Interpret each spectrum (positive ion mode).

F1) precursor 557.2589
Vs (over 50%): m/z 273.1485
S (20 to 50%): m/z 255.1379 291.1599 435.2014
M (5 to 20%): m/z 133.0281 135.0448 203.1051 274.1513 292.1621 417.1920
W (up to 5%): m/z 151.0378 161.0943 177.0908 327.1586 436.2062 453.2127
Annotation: C27H41O12+; most likely C27H40O12 as [M+H]+. No structure assigned. RT = 208 s.
Peak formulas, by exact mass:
- 133.0281 C8H5O2+
- 135.0448 C8H7O2+
- 177.0908 C11H13O2+
- 255.1379 C17H19O2+
- 273.1485 C17H21O3+
- 291.1599 C17H23O4+
- 435.2014 C23H31O8+
- 453.2127 C23H33O9+

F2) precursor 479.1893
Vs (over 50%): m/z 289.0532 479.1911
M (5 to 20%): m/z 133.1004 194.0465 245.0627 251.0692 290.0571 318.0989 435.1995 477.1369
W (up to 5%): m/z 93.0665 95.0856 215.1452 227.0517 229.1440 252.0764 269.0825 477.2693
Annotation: The ion is C22H32NaO10+. RT = 217 s.
Peak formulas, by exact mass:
- 95.0856 C7H11+
- 133.1004 C10H13+
- 227.0517 C8H12NaO6+
- 229.1440 C12H21O4+
- 245.0627 C8H14NaO7+
- 251.0692 C16H11O3+
- 289.0532 C9H14NaO9+
- 435.1995 C21H32NaO8+
- 479.1911 C22H32NaO10+ precursor

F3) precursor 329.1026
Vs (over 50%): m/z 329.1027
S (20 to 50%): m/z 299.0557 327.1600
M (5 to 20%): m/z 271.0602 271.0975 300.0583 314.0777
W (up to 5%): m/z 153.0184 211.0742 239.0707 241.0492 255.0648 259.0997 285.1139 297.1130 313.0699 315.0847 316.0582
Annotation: C18H17O6+; most likely C18H16O6 as [M+H]+. No structure assigned. RT = 226 s.
Chance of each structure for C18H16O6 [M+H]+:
- COc1cc(OC)c2c(=O)cc(-c3ccc(O)cc3)oc2c1OC (in silico): 8%
- 4'-Hydroxy-5,6,7-trimethoxyflavone, COc1cc2oc(-c3ccc(O)cc3)cc(=O)c2c(OC)c1OC: 4%
- none of these: 88%
Peak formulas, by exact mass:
- 153.0184 C7H5O4+
- 239.0707 C15H11O3+
- 241.0492 C14H9O4+
- 255.0648 C15H11O4+
- 271.0602 C15H11O5+
- 299.0557 C16H11O6+
- 313.0699 C17H13O6+
- 314.0777 C17H14O6+•
- 329.1027 C18H17O6+ precursor

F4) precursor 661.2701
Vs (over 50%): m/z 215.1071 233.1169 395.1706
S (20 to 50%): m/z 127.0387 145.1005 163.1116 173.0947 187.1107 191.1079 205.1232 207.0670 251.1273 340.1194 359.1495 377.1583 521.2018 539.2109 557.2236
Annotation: The ion is C30H45O16+. RT = 231 s.
Peak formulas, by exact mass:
- 127.0387 C6H7O3+
- 145.1005 C11H13+
- 163.1116 C11H15O+
- 187.1107 C13H15O+
- 215.1071 C14H15O2+
- 233.1169 C14H17O3+
- 251.1273 C14H19O4+
- 359.1495 C20H23O6+
- 377.1583 C20H25O7+
- 395.1706 C20H27O8+
- 539.2109 C26H35O12+
- 557.2236 C26H37O13+

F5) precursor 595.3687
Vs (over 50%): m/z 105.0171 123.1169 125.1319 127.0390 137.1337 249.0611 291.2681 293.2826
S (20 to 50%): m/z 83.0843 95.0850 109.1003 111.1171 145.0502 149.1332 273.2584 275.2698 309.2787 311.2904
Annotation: C29H55O12+; most likely C29H54O12 as [M+H]+. No structure assigned. RT = 245 s.
Peak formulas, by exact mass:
- 95.0850 C7H11+
- 109.1003 C8H13+
- 111.1171 C8H15+
- 123.1169 C9H15+
- 125.1319 C9H17+
- 127.0390 C6H7O3+
- 145.0502 C6H9O4+
- 149.1332 C11H17+
- 249.0611 C9H13O8+
- 273.2584 C20H33+
- 291.2681 C20H35O+
- 293.2826 C20H37O+
- 309.2787 C20H37O2+

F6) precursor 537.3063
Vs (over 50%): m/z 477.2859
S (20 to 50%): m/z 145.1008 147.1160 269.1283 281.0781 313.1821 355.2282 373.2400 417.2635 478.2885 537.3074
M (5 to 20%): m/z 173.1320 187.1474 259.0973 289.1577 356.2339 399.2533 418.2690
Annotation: C29H45O9+; most likely C29H44O9 as [M+H]+. No structure assigned. RT = 255 s.
Peak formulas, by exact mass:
- 145.1008 C11H13+
- 147.1160 C11H15+
- 173.1320 C13H17+
- 187.1474 C14H19+
- 259.0973 C15H15O4+
- 289.1577 C21H21O+
- 399.2533 C25H35O4+
- 417.2635 C25H37O5+
- 477.2859 C27H41O7+
- 537.3074 C29H45O9+ precursor

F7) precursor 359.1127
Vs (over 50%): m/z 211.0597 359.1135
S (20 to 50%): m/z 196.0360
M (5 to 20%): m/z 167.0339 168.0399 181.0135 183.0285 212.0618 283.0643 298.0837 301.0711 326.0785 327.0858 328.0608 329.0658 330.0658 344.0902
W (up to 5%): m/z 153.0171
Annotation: C19H19O7+; most likely C19H18O7 as [M+H]+. No structure assigned. RT = 258 s.
Peak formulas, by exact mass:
- 153.0171 C7H5O4+
- 167.0339 C8H7O4+
- 181.0135 C8H5O5+
- 183.0285 C8H7O5+
- 196.0360 C9H8O5+•
- 211.0597 C10H11O5+
- 298.0837 C17H14O5+•
- 301.0711 C16H13O6+
- 327.0858 C18H15O6+
- 329.0658 C17H13O7+
- 359.1135 C19H19O7+ precursor

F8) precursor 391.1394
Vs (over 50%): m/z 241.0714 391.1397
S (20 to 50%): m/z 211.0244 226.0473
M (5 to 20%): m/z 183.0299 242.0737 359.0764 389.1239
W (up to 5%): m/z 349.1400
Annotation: C20H23O8+; most likely C20H22O8 as [M+H]+. No structure assigned. RT = 270 s.
Chance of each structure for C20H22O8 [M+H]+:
- COc1ccc(C=CC(=O)c2c(O)c(OC)c(OC)c(OC)c2OC)cc1O: 13%
- COc1cc(C2CC(=O)c3c(OC)c(OC)c(OC)c(OC)c3O2)ccc1O (in silico): 4%
- COc1ccc(C2CC(=O)c3c(OC)c(OC)c(OC)c(OC)c3O2)cc1O (in silico): 3%
- none of these: 80%
Peak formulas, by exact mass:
- 211.0244 C9H7O6+
- 226.0473 C10H10O6+•
- 241.0714 C11H13O6+
- 391.1397 C20H23O8+ precursor

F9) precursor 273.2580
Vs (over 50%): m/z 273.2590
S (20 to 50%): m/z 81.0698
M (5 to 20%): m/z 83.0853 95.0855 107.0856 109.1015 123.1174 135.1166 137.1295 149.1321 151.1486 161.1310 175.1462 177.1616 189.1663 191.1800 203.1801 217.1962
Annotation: The ion is C20H33+. RT = 310 s.
Peak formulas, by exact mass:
- 81.0698 C6H9+
- 83.0853 C6H11+
- 95.0855 C7H11+
- 107.0856 C8H11+
- 109.1015 C8H13+
- 123.1174 C9H15+
- 135.1166 C10H15+
- 149.1321 C11H17+
- 151.1486 C11H19+
- 191.1800 C14H23+
- 203.1801 C15H23+
- 273.2590 C20H33+ precursor

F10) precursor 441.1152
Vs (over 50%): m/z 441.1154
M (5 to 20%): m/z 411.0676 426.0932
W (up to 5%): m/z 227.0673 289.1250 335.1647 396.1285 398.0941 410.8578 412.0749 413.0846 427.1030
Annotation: C21H22NaO9+; most likely C21H22O9 as [M+Na]+. No structure assigned. Class: Flavonoids. RT = 337 s.
Chance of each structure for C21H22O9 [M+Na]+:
- Natsudaidain, COc1ccc(-c2oc3c(OC)c(OC)c(OC)c(OC)c3c(=O)c2O)cc1OC: 16%
- Gardenin A, COc1cc(-c2cc(=O)c3c(O)c(OC)c(OC)c(OC)c3o2)cc(OC)c1OC: 4%
- COc1ccc(-c2oc3c(OC)c(OC)c(OC)c(O)c3c(=O)c2OC)cc1OC: 4%
- none of these: 76%
Peak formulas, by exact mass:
- 227.0673 C12H12NaO3+
- 411.0676 C19H16NaO9+
- 412.0749 C19H17NaO9+•
- 413.0846 C19H18NaO9+
- 426.0932 C20H19NaO9+•
- 441.1154 C21H22NaO9+ precursor

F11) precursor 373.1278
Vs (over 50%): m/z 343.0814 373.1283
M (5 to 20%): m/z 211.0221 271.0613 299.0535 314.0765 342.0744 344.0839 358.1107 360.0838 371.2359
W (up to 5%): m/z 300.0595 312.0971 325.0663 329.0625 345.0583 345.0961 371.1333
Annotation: C20H21O7+; most likely C20H20O7 as [M+H]+. No structure assigned. RT = 344 s.
Chance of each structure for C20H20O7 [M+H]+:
- Tangeritin, COc1ccc(-c2cc(=O)c3c(OC)c(OC)c(OC)c(OC)c3o2)cc1: 14%
- Sinensetin, COc1ccc(-c2cc(=O)c3c(OC)c(OC)c(OC)cc3o2)cc1OC: 7%
- none of these: 79%
Peak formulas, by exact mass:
- 343.0814 C18H15O7+
- 345.0961 C18H17O7+
- 373.1283 C20H21O7+ precursor

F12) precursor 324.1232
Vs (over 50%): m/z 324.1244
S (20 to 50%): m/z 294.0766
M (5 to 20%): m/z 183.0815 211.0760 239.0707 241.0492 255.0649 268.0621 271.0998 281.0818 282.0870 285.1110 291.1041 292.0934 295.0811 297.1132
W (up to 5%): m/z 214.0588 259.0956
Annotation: The ion is C19H18NO4+. RT = 395 s.
Peak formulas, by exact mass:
- 211.0760 C14H11O2+
- 239.0707 C15H11O3+
- 241.0492 C14H9O4+
- 255.0649 C15H11O4+
- 259.0956 C15H15O4+
- 271.0998 C19H13NO+•
- 285.1110 C17H17O4+
- 294.0766 C17H12NO4+
- 324.1244 C19H18NO4+ precursor

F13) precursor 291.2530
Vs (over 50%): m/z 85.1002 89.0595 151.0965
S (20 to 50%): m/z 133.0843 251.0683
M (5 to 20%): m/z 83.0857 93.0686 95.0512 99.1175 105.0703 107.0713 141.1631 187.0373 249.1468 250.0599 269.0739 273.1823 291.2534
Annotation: C16H35O4+; most likely C16H34O4 as [M+H]+. No structure assigned. RT = 403 s.
Chance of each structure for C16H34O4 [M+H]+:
- 2-[2-(2-decoxyethoxy)ethoxy]ethanol, CCCCCCCCCCOCCOCCOCCO: 15%
- none of these: 85%
Peak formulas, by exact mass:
- 83.0857 C6H11+
- 85.1002 C6H13+
- 99.1175 C7H15+
- 105.0703 C8H9+
- 141.1631 C10H21+
- 151.0965 C6H15O4+
- 291.2534 C16H35O4+ precursor

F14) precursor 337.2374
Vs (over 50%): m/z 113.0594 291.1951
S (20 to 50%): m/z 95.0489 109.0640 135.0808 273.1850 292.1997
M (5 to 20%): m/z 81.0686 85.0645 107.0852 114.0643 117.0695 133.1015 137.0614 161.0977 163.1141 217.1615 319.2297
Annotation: The ion is C20H33O4+. RT = 425 s.
Peak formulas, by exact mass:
- 85.0645 C5H9O+
- 95.0489 C6H7O+
- 107.0852 C8H11+
- 109.0640 C7H9O+
- 113.0594 C6H9O2+
- 117.0695 C9H9+
- 133.1015 C10H13+
- 135.0808 C9H11O+
- 273.1850 C18H25O2+
- 291.1951 C18H27O3+

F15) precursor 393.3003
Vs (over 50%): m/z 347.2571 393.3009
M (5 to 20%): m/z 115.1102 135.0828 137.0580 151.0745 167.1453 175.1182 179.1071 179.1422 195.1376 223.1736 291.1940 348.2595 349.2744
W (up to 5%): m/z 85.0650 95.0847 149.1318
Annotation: The ion is C24H41O4+. RT = 471 s.
Peak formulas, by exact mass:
- 85.0650 C5H9O+
- 95.0847 C7H11+
- 149.1318 C11H17+
- 151.0745 C9H11O2+
- 179.1071 C11H15O2+
- 179.1422 C12H19O+
- 195.1376 C12H19O2+
- 347.2571 C22H35O3+
- 349.2744 C22H37O3+
- 393.3009 C24H41O4+ precursor

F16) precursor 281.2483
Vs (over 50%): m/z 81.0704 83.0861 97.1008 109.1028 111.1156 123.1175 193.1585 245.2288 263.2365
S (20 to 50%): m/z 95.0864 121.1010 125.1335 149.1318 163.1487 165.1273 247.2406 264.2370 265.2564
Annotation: The ion is C18H33O2+. RT = 568 s.
Peak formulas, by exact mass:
- 81.0704 C6H9+
- 83.0861 C6H11+
- 95.0864 C7H11+
- 97.1008 C7H13+
- 121.1010 C9H13+
- 123.1175 C9H15+
- 149.1318 C11H17+
- 163.1487 C12H19+
- 165.1273 C11H17O+
- 193.1585 C13H21O+
- 263.2365 C18H31O+

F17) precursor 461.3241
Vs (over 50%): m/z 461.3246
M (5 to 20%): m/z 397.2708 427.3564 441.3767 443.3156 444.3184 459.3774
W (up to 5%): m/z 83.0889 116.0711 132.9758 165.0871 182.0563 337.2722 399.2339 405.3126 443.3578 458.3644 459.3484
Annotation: Unassigned. RT = 586 s

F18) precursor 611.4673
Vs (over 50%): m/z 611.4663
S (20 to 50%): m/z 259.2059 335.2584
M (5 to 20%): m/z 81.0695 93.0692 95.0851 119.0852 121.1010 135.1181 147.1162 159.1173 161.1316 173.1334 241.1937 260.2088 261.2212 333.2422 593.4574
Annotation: The ion is C39H63O5+. RT = 621 s.
Peak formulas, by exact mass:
- 81.0695 C6H9+
- 93.0692 C7H9+
- 95.0851 C7H11+
- 119.0852 C9H11+
- 121.1010 C9H13+
- 147.1162 C11H15+
- 159.1173 C12H15+
- 161.1316 C12H17+
- 259.2059 C18H27O+
- 261.2212 C18H29O+
- 333.2422 C21H33O3+
- 335.2584 C21H35O3+
- 593.4574 C39H61O4+
- 611.4663 C39H63O5+ precursor

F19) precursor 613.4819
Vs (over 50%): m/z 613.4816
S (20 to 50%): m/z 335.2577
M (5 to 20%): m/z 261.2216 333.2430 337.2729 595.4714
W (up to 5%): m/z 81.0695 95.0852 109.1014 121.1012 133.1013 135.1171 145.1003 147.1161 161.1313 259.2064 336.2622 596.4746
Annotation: The ion is C39H65O5+. RT = 661 s.
Peak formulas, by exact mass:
- 81.0695 C6H9+
- 95.0852 C7H11+
- 109.1014 C8H13+
- 121.1012 C9H13+
- 133.1013 C10H13+
- 135.1171 C10H15+
- 145.1003 C11H13+
- 147.1161 C11H15+
- 259.2064 C18H27O+
- 261.2216 C18H29O+
- 333.2430 C21H33O3+
- 335.2577 C21H35O3+
- 337.2729 C21H37O3+
- 595.4714 C39H63O4+
- 613.4816 C39H65O5+ precursor

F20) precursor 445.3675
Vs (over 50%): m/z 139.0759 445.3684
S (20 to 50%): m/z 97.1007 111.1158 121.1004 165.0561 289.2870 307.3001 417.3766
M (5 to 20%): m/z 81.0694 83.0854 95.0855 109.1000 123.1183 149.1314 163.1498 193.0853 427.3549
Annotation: The ion is C29H49O3+. RT = 716 s.
Peak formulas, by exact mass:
- 81.0694 C6H9+
- 83.0854 C6H11+
- 95.0855 C7H11+
- 97.1007 C7H13+
- 111.1158 C8H15+
- 121.1004 C9H13+
- 139.0759 C8H11O2+
- 149.1314 C11H17+
- 193.0853 C11H13O3+
- 307.3001 C21H39O+
- 445.3684 C29H49O3+ precursor

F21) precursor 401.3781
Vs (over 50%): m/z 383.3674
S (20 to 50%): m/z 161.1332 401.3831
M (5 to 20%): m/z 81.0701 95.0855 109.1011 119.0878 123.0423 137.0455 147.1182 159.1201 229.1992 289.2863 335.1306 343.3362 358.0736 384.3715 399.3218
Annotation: The ion is C28H49O+. RT = 741 s.
Chance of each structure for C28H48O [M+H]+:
- Campesterol, CC(C)C(C)CCC(C)C1CCC2C3CC=C4CC(O)CCC4(C)C3CCC12C: 25%
- Fungisterol, CC(C)C(C)CCC(C)C1CCC2C3=CCC4CC(O)CCC4(C)C3CCC21C: 11%
- 4alpha-methyl-5alpha-cholest-8-en-3beta-ol, CC(C)CCCC(C)C1CCC2C3=C(CCC21C)C1(C)CCC(O)C(C)C1CC3: 11%
- CC(C)CCCC(C)C1CCC2C3=CCC4C(C)C(O)CCC4(C)C3CCC21C: 9%
- CC(C)C(C)CCC(C)C1CCC2=C3CCC4CC(O)CCC4(C)C3CCC21C: 5%
- none of these: 39%
Peak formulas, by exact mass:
- 81.0701 C6H9+
- 95.0855 C7H11+
- 109.1011 C8H13+
- 161.1332 C12H17+
- 343.3362 C25H43+
- 383.3674 C28H47+

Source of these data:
Organism or sample type: Citrus sinensis
Acquired on: maXis 4G
Preparation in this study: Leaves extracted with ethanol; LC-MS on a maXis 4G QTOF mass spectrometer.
Extract: ethanol
Material: leaf
Method: maXis 4G LC-MS
Project: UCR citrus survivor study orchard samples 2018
